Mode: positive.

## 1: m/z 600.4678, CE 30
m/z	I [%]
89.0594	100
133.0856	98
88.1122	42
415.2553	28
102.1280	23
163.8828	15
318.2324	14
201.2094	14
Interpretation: The ion is C30H66NO10+. Class: Organooxygen compounds. (p = 0.90). It comes off at 20.6 min.
Annotated peaks: m/z 89.0594 C4H9O2+; m/z 133.0856 C6H13O3+

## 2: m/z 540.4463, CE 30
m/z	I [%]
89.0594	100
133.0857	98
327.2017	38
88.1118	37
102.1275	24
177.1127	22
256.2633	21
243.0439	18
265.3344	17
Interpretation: The ion is C28H62NO8+. Class: Organooxygen compounds. (p = 0.98). It comes off at 20.6 min.
Annotated peaks: m/z 256.2633 C16H34NO+; m/z 327.2017 C14H31O8+

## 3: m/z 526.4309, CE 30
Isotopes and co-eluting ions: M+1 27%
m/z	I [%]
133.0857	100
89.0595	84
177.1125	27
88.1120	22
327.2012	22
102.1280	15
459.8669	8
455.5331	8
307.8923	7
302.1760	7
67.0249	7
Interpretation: The ion is C27H60NO8+. Class: Organooxygen compounds. (p = 0.99). It comes off at 20.6 min.
Annotated peaks: m/z 327.2012 C14H31O8+ loss of C13H29N

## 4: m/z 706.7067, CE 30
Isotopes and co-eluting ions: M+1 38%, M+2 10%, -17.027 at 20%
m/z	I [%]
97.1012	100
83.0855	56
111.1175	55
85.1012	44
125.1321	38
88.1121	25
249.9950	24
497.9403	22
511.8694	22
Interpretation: The ion is C46H92NO3+. (p = 0.99). It comes off at 20.6 min.
Annotated peaks: m/z 83.0855 C6H11+; m/z 85.1012 C6H13+; m/z 97.1012 C7H13+; m/z 111.1175 C8H15+; m/z 125.1321 C9H17+

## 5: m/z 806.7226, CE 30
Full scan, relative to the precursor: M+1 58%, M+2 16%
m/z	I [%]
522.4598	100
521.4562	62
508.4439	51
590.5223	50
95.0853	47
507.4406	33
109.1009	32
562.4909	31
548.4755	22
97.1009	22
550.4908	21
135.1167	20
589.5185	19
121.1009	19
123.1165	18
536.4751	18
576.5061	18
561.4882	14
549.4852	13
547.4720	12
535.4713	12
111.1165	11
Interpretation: [M+NH4]+ of TG 47:2, C50H92O6 (rule-based lipid annotation). It comes off at 20.6 min.
Annotated peaks: m/z 95.0853 C7H11+; m/z 97.1009 C7H13+; m/z 109.1009 C8H13+; m/z 111.1165 C8H15+; m/z 121.1009 C9H13+; m/z 123.1165 C9H15+; m/z 135.1167 C10H15+; m/z 507.4406 C32H59O4+; m/z 521.4562 C33H61O4+; m/z 535.4713 C34H63O4+; m/z 547.4720 C35H63O4+; m/z 549.4852 C35H65O4+; m/z 561.4882 C36H65O4+; m/z 589.5185 C38H69O4+

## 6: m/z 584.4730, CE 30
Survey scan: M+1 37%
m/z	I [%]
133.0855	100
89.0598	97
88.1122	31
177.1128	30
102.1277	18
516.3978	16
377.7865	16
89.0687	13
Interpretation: The ion is C30H66NO9+. Class: Organooxygen compounds. (p = 0.97). It comes off at 20.6 min.
Annotated peaks: m/z 89.0598 C4H9O2+; m/z 133.0855 C6H13O3+; m/z 177.1128 C8H17O4+

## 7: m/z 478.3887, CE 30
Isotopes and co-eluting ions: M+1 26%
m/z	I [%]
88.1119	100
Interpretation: The ion is C29H52NO4+. Class: Steroids and steroid derivatives. (p = 0.93). It comes off at 20.6 min.
Annotated peaks: m/z 88.1119 C5H14N+

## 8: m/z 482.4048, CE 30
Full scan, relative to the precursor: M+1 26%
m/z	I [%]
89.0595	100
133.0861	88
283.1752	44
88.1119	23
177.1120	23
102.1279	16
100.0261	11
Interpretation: The ion is C25H56NO7+. Class: Organooxygen compounds. (p = 0.98). It comes off at 20.6 min.
Annotated peaks: m/z 283.1752 C12H27O7+ loss of C13H29N

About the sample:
Sample origin: Caenorhabditis elegans
Acquired on: Thermo Orbitrap ID-X Tribrid
Method: positive mode lipidomics, C18
Genotype: wild type
Medium: NGM plates with OP50, 51 mM NaCl
Material: whole worms (day 1 adults)
Time: day 1 adult
This injection: sample source: C.Elegans tissue
Dataset: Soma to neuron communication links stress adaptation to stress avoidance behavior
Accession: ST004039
